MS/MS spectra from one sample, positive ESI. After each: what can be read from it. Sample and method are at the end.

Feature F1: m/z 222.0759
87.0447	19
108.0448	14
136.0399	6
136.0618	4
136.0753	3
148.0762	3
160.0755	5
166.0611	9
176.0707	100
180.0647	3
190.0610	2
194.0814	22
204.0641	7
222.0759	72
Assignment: Composition C11H12NO4+; not identified further. CE 27.5.
Possible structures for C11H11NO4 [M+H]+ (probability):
- 20% 5-(cyclopropanecarbonylamino)-2-hydroxybenzoic acid, O=C(O)c1cc(NC(=O)C2CC2)ccc1O
- 9% 5-[[(E)-but-2-enoyl]amino]-2-hydroxybenzoic acid, CC=CC(=O)Nc1ccc(O)c(C(=O)O)c1
- 4% 2-hydroxy-5-(2-methylprop-2-enoylamino)benzoic acid, C=C(C)C(=O)Nc1ccc(O)c(C(=O)O)c1
- 67% something else
Peak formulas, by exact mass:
- 87.0447 C4H7O2+
- 108.0448 C6H6NO+
- 136.0399 C7H6NO2+ loss of C4H6O2
- 160.0755 C10H10NO+ loss of CH2O3
- 176.0707 C10H10NO2+ loss of CH2O2
- 194.0814 C10H12NO3+ loss of CO
- 222.0759 precursor

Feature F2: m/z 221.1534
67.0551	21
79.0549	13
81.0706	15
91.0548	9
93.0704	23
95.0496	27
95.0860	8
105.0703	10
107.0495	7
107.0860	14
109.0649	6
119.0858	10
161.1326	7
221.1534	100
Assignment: Composition C14H21O2+; not identified further. CE 27.5.
Peak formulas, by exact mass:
- 67.0551 C5H7+
- 79.0549 C6H7+
- 81.0706 C6H9+
- 91.0548 C7H7+
- 93.0704 C7H9+
- 95.0496 C6H7O+
- 95.0860 C7H11+
- 105.0703 C8H9+
- 107.0495 C7H7O+
- 107.0860 C8H11+
- 109.0649 C7H9O+
- 119.0858 C9H11+
- 161.1326 C12H17+ loss of C2H4O2
- 221.1534 precursor

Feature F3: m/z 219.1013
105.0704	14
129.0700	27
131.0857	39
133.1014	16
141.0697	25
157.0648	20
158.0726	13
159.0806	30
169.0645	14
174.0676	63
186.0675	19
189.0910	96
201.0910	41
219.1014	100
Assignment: Composition C13H15O3+; not identified further. CE 27.5.
Peak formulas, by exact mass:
- 105.0704 C8H9+
- 129.0700 C10H9+ loss of C3H6O3
- 131.0857 C10H11+ loss of C3H4O3
- 133.1014 C10H13+ loss of C3H2O3
- 141.0697 C11H9+ loss of C2H6O3
- 157.0648 C11H9O+ loss of C2H6O2
- 158.0726 C11H10O+•
- 159.0806 C11H11O+ loss of C2H4O2
- 169.0645 C12H9O+ loss of CH6O2
- 174.0676 C11H10O2+•
- 186.0675 C12H10O2+•
- 189.0910 C12H13O2+ loss of CH2O
- 201.0910 C13H13O2+ loss of H2O
- 219.1014 precursor

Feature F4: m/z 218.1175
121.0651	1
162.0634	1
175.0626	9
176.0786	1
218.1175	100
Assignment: C13H16NO2+; most likely C13H15NO2 as [M+H]+. No structure assigned. CE 27.5.
Peak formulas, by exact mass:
- 121.0651 C8H9O+ loss of C5H7NO
- 175.0626 C10H9NO2+•
- 218.1175 precursor

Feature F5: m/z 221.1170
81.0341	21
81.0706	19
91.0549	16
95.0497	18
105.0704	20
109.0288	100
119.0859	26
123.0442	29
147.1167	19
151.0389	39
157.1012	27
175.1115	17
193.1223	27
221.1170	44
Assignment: Composition C13H17O3+; not identified further. CE 27.5.
Possible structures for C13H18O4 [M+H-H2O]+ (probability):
- 37% 8-(5-formylfuran-2-yl)octanoic acid, O=Cc1ccc(CCCCCCCC(=O)O)o1
- 63% something else
Peak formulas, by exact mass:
- 81.0341 C5H5O+
- 81.0706 C6H9+
- 91.0549 C7H7+
- 95.0497 C6H7O+
- 105.0704 C8H9+
- 109.0288 C6H5O2+
- 119.0859 C9H11+
- 123.0442 C7H7O2+ loss of C6H10O
- 147.1167 C11H15+ loss of C2H2O3
- 151.0389 C8H7O3+ loss of C5H10
- 157.1012 C12H13+ loss of CH2O2 + H2O
- 175.1115 C12H15O+ loss of CH2O2
- 193.1223 C12H17O2+ loss of CO
- 221.1170 precursor

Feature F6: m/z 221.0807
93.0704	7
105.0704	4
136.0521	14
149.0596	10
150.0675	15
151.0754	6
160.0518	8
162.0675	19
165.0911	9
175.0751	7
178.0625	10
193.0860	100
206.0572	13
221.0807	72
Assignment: Level 3: related to the [M+H-H2O]+ ion of 3,4-Dimethoxycinnamic acid, COc1ccc(C=CC(=O)O)cc1OC, with +CH2O (+30.0106 Da). (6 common, 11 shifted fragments) Ion formula C12H13O4+. Treat the relationship as a lead only. CE 27.5.
Peak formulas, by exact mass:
- 105.0704 C8H9+
- 149.0596 C9H9O2+ loss of C3H4O2
- 150.0675 C9H10O2+•
- 162.0675 C10H10O2+•
- 165.0911 C10H13O2+ loss of C2O2
- 193.0860 C11H13O3+ loss of CO
- 206.0572 C11H10O4+•
- 221.0807 precursor

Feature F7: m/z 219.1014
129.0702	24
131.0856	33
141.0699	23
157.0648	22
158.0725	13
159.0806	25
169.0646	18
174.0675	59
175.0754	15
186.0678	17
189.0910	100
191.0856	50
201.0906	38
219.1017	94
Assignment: Composition C13H15O3+; not identified further. CE 27.5.
Peak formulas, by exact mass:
- 129.0702 C10H9+ loss of C3H6O3
- 131.0856 C10H11+ loss of C3H4O3
- 141.0699 C11H9+ loss of C2H6O3
- 157.0648 C11H9O+ loss of C2H6O2
- 158.0725 C11H10O+•
- 159.0806 C11H11O+ loss of C2H4O2
- 169.0646 C12H9O+ loss of CH6O2
- 174.0675 C11H10O2+•
- 175.0754 C11H11O2+ loss of C2H4O
- 186.0678 C12H10O2+•
- 189.0910 C12H13O2+ loss of CH2O
- 201.0906 C13H13O2+ loss of H2O
- 219.1017 precursor

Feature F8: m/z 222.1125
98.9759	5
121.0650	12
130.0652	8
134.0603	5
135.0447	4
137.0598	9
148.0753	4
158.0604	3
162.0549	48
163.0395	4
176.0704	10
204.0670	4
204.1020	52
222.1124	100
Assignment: C12H16NO3+; most likely C12H15NO3 as [M+H]+. No structure assigned. CE 27.5.
Peak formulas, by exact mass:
- 121.0650 C8H9O+
- 130.0652 C9H8N+ loss of C3H8O3
- 134.0603 C8H8NO+ loss of C4H8O2
- 135.0447 C8H7O2+ loss of C4H9NO
- 137.0598 C8H9O2+ loss of C4H7NO
- 148.0753 C9H10NO+ loss of C3H6O2
- 158.0604 C10H8NO+ loss of C2H8O2
- 162.0549 C9H8NO2+ loss of C3H8O
- 163.0395 C9H7O3+ loss of C3H9N
- 176.0704 C10H10NO2+ loss of C2H6O
- 204.1020 C12H14NO2+ loss of H2O
- 222.1124 precursor

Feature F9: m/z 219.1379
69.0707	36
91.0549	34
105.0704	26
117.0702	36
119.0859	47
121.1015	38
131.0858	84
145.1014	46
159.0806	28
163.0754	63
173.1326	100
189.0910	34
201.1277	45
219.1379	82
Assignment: Composition C14H19O2+; not identified further. CE 27.5.
Peak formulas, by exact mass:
- 69.0707 C5H9+
- 91.0549 C7H7+
- 105.0704 C8H9+
- 117.0702 C9H9+
- 119.0859 C9H11+
- 121.1015 C9H13+ loss of C5H6O2
- 131.0858 C10H11+ loss of C4H8O2
- 145.1014 C11H13+ loss of C3H6O2
- 159.0806 C11H11O+ loss of C3H8O
- 163.0754 C10H11O2+ loss of C4H8
- 173.1326 C13H17+ loss of CH2O2
- 189.0910 C12H13O2+ loss of C2H6
- 201.1277 C14H17O+ loss of H2O
- 219.1379 precursor

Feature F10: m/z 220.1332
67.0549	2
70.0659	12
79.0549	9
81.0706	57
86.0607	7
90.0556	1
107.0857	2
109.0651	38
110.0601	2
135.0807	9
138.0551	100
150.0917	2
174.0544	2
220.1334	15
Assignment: Composition C13H18NO2+; not identified further. Likely class: Pyrrolidines. CE 27.5.
Peak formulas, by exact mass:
- 70.0659 C4H8N+
- 79.0549 C6H7+
- 81.0706 C6H9+
- 86.0607 C4H8NO+
- 109.0651 C7H9O+
- 135.0807 C9H11O+ loss of C4H7NO
- 138.0551 C7H8NO2+ loss of C6H10
- 220.1334 precursor

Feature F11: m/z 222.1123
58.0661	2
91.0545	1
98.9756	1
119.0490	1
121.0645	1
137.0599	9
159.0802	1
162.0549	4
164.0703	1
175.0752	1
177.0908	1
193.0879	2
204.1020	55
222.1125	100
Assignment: C12H16NO3+; most likely C12H15NO3 as [M+H]+. No structure assigned. CE 27.5.
Peak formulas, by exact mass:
- 58.0661 C3H8N+
- 137.0599 C8H9O2+ loss of C4H7NO
- 162.0549 C9H8NO2+ loss of C3H8O
- 204.1020 C12H14NO2+ loss of H2O
- 222.1125 precursor

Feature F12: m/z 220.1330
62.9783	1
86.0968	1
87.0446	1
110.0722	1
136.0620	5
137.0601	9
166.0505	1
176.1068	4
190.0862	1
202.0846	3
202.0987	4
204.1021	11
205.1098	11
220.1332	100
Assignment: Composition C13H18NO2+; not identified further. CE 27.5.
Possible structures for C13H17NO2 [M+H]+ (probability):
- 42% 1-ethyl-6,7-dimethoxy-3,4-dihydroisoquinoline, CCC1=NCCc2cc(OC)c(OC)cc21
- 6% 6,7-dimethoxy-1,3-dimethyl-3,4-dihydroisoquinoline, COc1cc2c(cc1OC)C(C)=NC(C)C2
- 4% COc1cc2c(cc1OC)CC(C)(C)N=C2
- 48% something else
Peak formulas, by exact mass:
- 86.0968 C5H12N+
- 87.0446 C4H7O2+
- 137.0601 C8H9O2+ loss of C5H9N
- 176.1068 C11H14NO+ loss of C2H4O
- 190.0862 C11H12NO2+ loss of C2H6
- 202.0987 C13H14O2+•
- 204.1021 C12H14NO2+ loss of CH4
- 205.1098 C12H15NO2+•
- 220.1332 precursor

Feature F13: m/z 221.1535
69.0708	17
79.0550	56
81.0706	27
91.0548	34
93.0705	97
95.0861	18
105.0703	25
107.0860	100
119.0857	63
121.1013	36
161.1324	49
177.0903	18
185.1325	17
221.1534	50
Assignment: Composition C14H21O2+; not identified further. CE 27.5.
Peak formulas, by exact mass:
- 69.0708 C5H9+
- 79.0550 C6H7+
- 81.0706 C6H9+
- 91.0548 C7H7+
- 93.0705 C7H9+
- 95.0861 C7H11+
- 105.0703 C8H9+
- 107.0860 C8H11+
- 119.0857 C9H11+
- 121.1013 C9H13+
- 161.1324 C12H17+ loss of C2H4O2
- 177.0903 C11H13O2+ loss of C3H8
- 185.1325 C14H17+ loss of 2 H2O
- 221.1534 precursor

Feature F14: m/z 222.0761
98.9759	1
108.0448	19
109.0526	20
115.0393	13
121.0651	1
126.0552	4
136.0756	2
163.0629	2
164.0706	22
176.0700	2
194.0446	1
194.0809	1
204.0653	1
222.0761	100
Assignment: Composition C11H12NO4+; not identified further. CE 27.5.
Peak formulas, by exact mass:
- 108.0448 C6H6NO+
- 109.0526 C6H7NO+•
- 115.0393 C5H7O3+
- 121.0651 C8H9O+
- 126.0552 C6H8NO2+ loss of C5H4O2
- 136.0756 C8H10NO+ loss of C3H2O3
- 163.0629 C9H9NO2+•
- 164.0706 C9H10NO2+ loss of C2H2O2
- 176.0700 C10H10NO2+ loss of CH2O2
- 194.0446 C9H8NO4+ loss of C2H4
- 194.0809 C10H12NO3+ loss of CO
- 204.0653 C11H10NO3+ loss of H2O
- 222.0761 precursor

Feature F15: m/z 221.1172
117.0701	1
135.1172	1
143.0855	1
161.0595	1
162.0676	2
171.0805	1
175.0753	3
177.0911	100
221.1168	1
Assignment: Composition C13H17O3+; not identified further. CE 27.5.
Peak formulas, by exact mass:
- 177.0911 C11H13O2+ loss of C2H4O
- 221.1168 precursor

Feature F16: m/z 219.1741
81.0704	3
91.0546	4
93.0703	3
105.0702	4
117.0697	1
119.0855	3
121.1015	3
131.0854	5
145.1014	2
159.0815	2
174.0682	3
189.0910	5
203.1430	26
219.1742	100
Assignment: Composition C15H23O+; not identified further. CE 27.5.
Possible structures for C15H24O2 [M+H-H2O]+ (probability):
- 44% 3,5-Di-tert-butyl-4-hydroxybenzyl alcohol, CC(C)(C)c1cc(CO)cc(C(C)(C)C)c1O
- 4% 2,6-di-tert-butyl-4-methoxyphenol, COc1cc(C(C)(C)C)c(O)c(C(C)(C)C)c1
- 4% 2,5-Di-tert-butyl-4-methoxyphenol, COc1cc(C(C)(C)C)c(O)cc1C(C)(C)C
- 48% something else
Peak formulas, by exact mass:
- 81.0704 C6H9+
- 91.0546 C7H7+
- 93.0703 C7H9+
- 105.0702 C8H9+
- 117.0697 C9H9+
- 119.0855 C9H11+
- 121.1015 C9H13+ loss of C6H10O
- 131.0854 C10H11+ loss of C5H12O
- 145.1014 C11H13+ loss of C4H10O
- 203.1430 C14H19O+ loss of CH4
- 219.1742 precursor

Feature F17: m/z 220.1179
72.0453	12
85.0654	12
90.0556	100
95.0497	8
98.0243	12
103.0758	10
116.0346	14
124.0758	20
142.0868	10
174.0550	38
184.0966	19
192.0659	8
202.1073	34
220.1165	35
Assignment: pantothenic acid, C9H17NO5, [M+H]+, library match (level 2). SMILES OCC(C)(C)C(O)C(=O)NCCC(=O)O. Class: Organooxygen compounds. CE 27.5.
Peak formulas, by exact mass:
- 72.0453 C3H6NO+
- 85.0654 C5H9O+
- 90.0556 C3H8NO2+
- 95.0497 C6H7O+
- 98.0243 C4H4NO2+
- 103.0758 C5H11O2+
- 116.0346 C4H6NO3+
- 124.0758 C7H10NO+ loss of C2H8O4
- 142.0868 C7H12NO2+ loss of C2H6O3
- 184.0966 C9H14NO3+ loss of 2 H2O
- 202.1073 C9H16NO4+ loss of H2O
- 220.1165 precursor

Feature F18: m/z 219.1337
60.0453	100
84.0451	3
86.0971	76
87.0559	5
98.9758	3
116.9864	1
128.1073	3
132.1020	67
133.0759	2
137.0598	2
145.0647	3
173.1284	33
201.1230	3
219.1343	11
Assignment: Level 2: Serylleucine | C9H18N2O4 | [M+H]+ | CC(C)CC(NC(=O)C(N)CO)C(=O)O Isomers are not excluded. Compound class: Carboxylic acids and derivatives. CE 27.5.
Peak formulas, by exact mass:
- 60.0453 C2H6NO+
- 86.0971 C5H12N+
- 87.0559 C3H7N2O+
- 128.1073 C7H14NO+ loss of C2H5NO3
- 132.1020 C6H14NO2+ loss of C3H5NO2
- 173.1284 C8H17N2O2+ loss of CH2O2
- 201.1230 C9H17N2O3+ loss of H2O
- 219.1343 precursor

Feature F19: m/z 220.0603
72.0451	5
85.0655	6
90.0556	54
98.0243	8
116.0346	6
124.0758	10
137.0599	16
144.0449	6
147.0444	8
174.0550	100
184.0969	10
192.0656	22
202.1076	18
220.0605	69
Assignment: C11H10NO4+; most likely C11H9NO4 as [M+H]+. No structure assigned. CE 27.5.
Peak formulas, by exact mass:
- 72.0451 C3H6NO+
- 98.0243 C4H4NO2+
- 116.0346 C4H6NO3+
- 137.0599 C8H9O2+ loss of C3HNO2
- 144.0449 C9H6NO+ loss of C2H4O3
- 147.0444 C9H7O2+ loss of C2H3NO2
- 174.0550 C10H8NO2+ loss of CH2O2
- 192.0656 C10H10NO3+ loss of CO
- 220.0605 precursor

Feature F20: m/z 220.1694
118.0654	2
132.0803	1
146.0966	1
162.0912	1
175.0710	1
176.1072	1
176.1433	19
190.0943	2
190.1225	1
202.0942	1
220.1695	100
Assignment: C14H22NO+; most likely C14H21NO as [M+H]+. No structure assigned. CE 27.5.
Possible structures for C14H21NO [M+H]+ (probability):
- 14% 4-(4-butylphenyl)morpholine, CCCCc1ccc(N2CCOCC2)cc1
- 5% 4-[4-(2-methylpropyl)phenyl]morpholine, CC(C)Cc1ccc(N2CCOCC2)cc1
- 4% 4-[3-(2-methylpropyl)phenyl]morpholine, CC(C)Cc1cccc(N2CCOCC2)c1
- 77% something else
Peak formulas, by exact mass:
- 118.0654 C8H8N+
- 162.0912 C10H12NO+ loss of C4H10
- 176.1072 C11H14NO+ loss of C3H8
- 176.1433 C12H18N+ loss of C2H4O
- 190.1225 C12H16NO+ loss of C2H6
- 220.1695 precursor

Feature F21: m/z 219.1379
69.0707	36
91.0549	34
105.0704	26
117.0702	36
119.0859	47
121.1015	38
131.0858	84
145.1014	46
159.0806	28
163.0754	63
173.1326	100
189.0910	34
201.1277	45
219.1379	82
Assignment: Composition C14H19O2+; not identified further. CE 27.5.
Peak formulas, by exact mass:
- 69.0707 C5H9+
- 91.0549 C7H7+
- 105.0704 C8H9+
- 117.0702 C9H9+
- 119.0859 C9H11+
- 121.1015 C9H13+ loss of C5H6O2
- 131.0858 C10H11+ loss of C4H8O2
- 145.1014 C11H13+ loss of C3H6O2
- 159.0806 C11H11O+ loss of C3H8O
- 163.0754 C10H11O2+ loss of C4H8
- 173.1326 C13H17+ loss of CH2O2
- 189.0910 C12H13O2+ loss of C2H6
- 201.1277 C14H17O+ loss of H2O
- 219.1379 precursor

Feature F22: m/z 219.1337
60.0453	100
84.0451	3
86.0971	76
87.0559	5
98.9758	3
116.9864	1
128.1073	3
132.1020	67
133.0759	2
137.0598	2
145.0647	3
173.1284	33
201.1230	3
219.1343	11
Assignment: [M+H]+, C9H18N2O4, CC(C)CC(NC(=O)C(N)CO)C(=O)O, Serylleucine [level 2] A positional isomer or stereoisomer could give the same spectrum. Belongs to Organic acids and derivatives > Carboxylic acids and derivatives. CE 27.5.
Peak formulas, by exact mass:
- 60.0453 C2H6NO+
- 86.0971 C5H12N+
- 87.0559 C3H7N2O+
- 128.1073 C7H14NO+ loss of C2H5NO3
- 132.1020 C6H14NO2+ loss of C3H5NO2
- 173.1284 C8H17N2O2+ loss of CH2O2
- 201.1230 C9H17N2O3+ loss of H2O
- 219.1343 precursor

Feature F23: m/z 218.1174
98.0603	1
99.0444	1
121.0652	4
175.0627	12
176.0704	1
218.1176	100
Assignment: C13H16NO2+; most likely C13H15NO2 as [M+H]+. No structure assigned. CE 27.5.
Possible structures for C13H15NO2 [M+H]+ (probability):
- 15% 5-(2-methoxy-5-propan-2-ylphenyl)-1,2-oxazole, COc1ccc(C(C)C)cc1-c1ccno1
- 5% 5-(2-methoxy-4-propan-2-ylphenyl)-1,2-oxazole, COc1cc(C(C)C)ccc1-c1ccno1
- 80% something else
Peak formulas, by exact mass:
- 98.0603 C5H8NO+
- 99.0444 C5H7O2+
- 121.0652 C8H9O+ loss of C5H7NO
- 175.0627 C10H9NO2+•
- 176.0704 C10H10NO2+ loss of C3H6
- 218.1176 precursor

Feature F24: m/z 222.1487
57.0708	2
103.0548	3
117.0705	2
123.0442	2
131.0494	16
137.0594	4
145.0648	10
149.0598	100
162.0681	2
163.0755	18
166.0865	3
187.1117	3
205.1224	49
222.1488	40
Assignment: Composition C13H20NO2+; not identified further. CE 27.5.
Peak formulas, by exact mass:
- 145.0648 C10H9O+ loss of C3H11NO
- 149.0598 C9H9O2+ loss of C4H11N
- 163.0755 C10H11O2+ loss of C3H9N
- 205.1224 C13H17O2+ loss of NH3
- 222.1488 precursor

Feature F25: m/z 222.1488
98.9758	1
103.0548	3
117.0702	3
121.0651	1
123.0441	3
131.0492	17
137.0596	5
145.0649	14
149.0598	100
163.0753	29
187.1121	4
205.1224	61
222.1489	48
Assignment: Composition C13H20NO2+; not identified further. CE 27.5.
Peak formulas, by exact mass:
- 137.0596 C8H9O2+ loss of C5H11N
- 145.0649 C10H9O+ loss of C3H11NO
- 149.0598 C9H9O2+ loss of C4H11N
- 163.0753 C10H11O2+ loss of C3H9N
- 187.1121 C13H15O+ loss of H2O + NH3
- 205.1224 C13H17O2+ loss of NH3
- 222.1489 precursor

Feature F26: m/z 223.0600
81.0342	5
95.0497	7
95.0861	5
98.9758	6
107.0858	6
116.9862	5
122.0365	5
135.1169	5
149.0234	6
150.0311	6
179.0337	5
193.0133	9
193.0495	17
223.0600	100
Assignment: Composition C11H11O5+; not identified further. CE 27.5.
Peak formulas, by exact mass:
- 81.0342 C5H5O+
- 95.0497 C6H7O+
- 107.0858 C8H11+
- 122.0365 C7H6O2+•
- 149.0234 C8H5O3+ loss of C3H6O2
- 150.0311 C8H6O3+•
- 179.0337 C9H7O4+ loss of C2H4O
- 193.0133 C9H5O5+ loss of C2H6
- 193.0495 C10H9O4+ loss of CH2O
- 223.0600 precursor

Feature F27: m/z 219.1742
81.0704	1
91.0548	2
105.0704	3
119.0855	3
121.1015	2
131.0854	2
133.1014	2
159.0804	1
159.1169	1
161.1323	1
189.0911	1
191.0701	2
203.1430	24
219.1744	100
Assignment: Composition C15H23O+; not identified further. Likely class: Benzene and substituted derivatives. CE 27.5.
Peak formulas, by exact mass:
- 81.0704 C6H9+
- 91.0548 C7H7+
- 105.0704 C8H9+
- 119.0855 C9H11+
- 121.1015 C9H13+ loss of C6H10O
- 131.0854 C10H11+ loss of C5H12O
- 133.1014 C10H13+ loss of C5H10O
- 161.1323 C12H17+ loss of C3H6O
- 203.1430 C14H19O+ loss of CH4
- 219.1744 precursor

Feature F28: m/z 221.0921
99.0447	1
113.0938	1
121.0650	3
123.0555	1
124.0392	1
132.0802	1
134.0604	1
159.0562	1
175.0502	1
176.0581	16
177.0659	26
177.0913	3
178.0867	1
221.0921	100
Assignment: C11H13N2O3+; most likely C11H12N2O3 as [M+H]+. No structure assigned. CE 27.5.
Peak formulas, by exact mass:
- 121.0650 C8H9O+
- 123.0555 C6H7N2O+ loss of C5H6O2
- 176.0581 C9H8N2O2+•
- 177.0659 C9H9N2O2+ loss of C2H4O
- 221.0921 precursor

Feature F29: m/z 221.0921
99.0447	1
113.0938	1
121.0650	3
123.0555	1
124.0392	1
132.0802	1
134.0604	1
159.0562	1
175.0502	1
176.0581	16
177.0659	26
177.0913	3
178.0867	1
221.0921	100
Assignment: C11H13N2O3+; most likely C11H12N2O3 as [M+H]+. No structure assigned. CE 27.5.
Peak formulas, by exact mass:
- 121.0650 C8H9O+
- 123.0555 C6H7N2O+ loss of C5H6O2
- 176.0581 C9H8N2O2+•
- 177.0659 C9H9N2O2+ loss of C2H4O
- 221.0921 precursor

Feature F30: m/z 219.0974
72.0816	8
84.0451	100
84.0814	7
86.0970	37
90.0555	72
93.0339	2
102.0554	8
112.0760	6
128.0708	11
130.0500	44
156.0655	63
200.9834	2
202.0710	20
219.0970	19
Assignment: C8H15N2O5+; most likely C8H14N2O5 as [M+H]+. No structure assigned. Likely class: Carboxylic acids and derivatives. CE 27.5.
Possible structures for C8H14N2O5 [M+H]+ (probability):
- 19% CC(NC(=O)CCC(N)C(=O)O)C(=O)O
- 81% something else
Peak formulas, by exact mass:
- 72.0816 C4H10N+
- 84.0451 C4H6NO+
- 84.0814 C5H10N+
- 86.0970 C5H12N+
- 90.0555 C3H8NO2+
- 102.0554 C4H8NO2+
- 112.0760 C6H10NO+
- 128.0708 C6H10NO2+ loss of C2H5NO3
- 130.0500 C5H8NO3+ loss of C3H7NO2
- 156.0655 C7H10NO3+ loss of CH5NO2
- 202.0710 C8H12NO5+ loss of NH3
- 219.0970 precursor

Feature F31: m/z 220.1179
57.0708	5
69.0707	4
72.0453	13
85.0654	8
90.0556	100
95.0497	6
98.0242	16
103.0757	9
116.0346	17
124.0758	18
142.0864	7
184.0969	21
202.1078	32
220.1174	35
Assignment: pantothenic acid, C9H17NO5, [M+H]+, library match (level 2). SMILES CC(C)(CO)C(O)C(=O)NCCC(=O)O. (Organooxygen compounds). CE 27.5.
Peak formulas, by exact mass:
- 57.0708 C4H9+
- 69.0707 C5H9+
- 72.0453 C3H6NO+
- 85.0654 C5H9O+
- 90.0556 C3H8NO2+
- 95.0497 C6H7O+
- 98.0242 C4H4NO2+
- 103.0757 C5H11O2+
- 116.0346 C4H6NO3+
- 124.0758 C7H10NO+ loss of C2H8O4
- 142.0864 C7H12NO2+ loss of C2H6O3
- 184.0969 C9H14NO3+ loss of 2 H2O
- 202.1078 C9H16NO4+ loss of H2O
- 220.1174 precursor

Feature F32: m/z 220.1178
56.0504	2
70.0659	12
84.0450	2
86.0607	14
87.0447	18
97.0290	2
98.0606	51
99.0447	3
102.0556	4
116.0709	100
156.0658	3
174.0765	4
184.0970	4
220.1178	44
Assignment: C9H18NO5+; most likely C9H17NO5 as [M+H]+. No structure assigned. CE 27.5.
Peak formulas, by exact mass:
- 70.0659 C4H8N+
- 86.0607 C4H8NO+
- 87.0447 C4H7O2+
- 98.0606 C5H8NO+
- 116.0709 C5H10NO2+
- 174.0765 C7H12NO4+ loss of C2H6O
- 220.1178 precursor

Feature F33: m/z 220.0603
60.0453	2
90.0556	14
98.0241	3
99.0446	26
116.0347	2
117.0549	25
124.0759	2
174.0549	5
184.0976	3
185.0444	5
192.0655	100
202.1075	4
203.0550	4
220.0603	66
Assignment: C11H10NO4+; most likely C11H9NO4 as [M+H]+. No structure assigned. Likely class: Quinolines and derivatives. CE 27.5.
Possible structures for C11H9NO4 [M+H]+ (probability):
- 41% 4-hydroxy-8-methoxyquinoline-2-carboxylic acid, COc1cccc2c(O)cc(C(=O)O)nc12
- 11% COc1cc(C(=O)O)nc2c(O)cccc12
- 48% something else
Peak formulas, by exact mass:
- 99.0446 C5H7O2+
- 174.0549 C10H8NO2+ loss of CH2O2
- 192.0655 C10H10NO3+ loss of CO
- 220.0603 precursor

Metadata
Study organism: Coptis chinensis
MS platform: Q Exactive
Project: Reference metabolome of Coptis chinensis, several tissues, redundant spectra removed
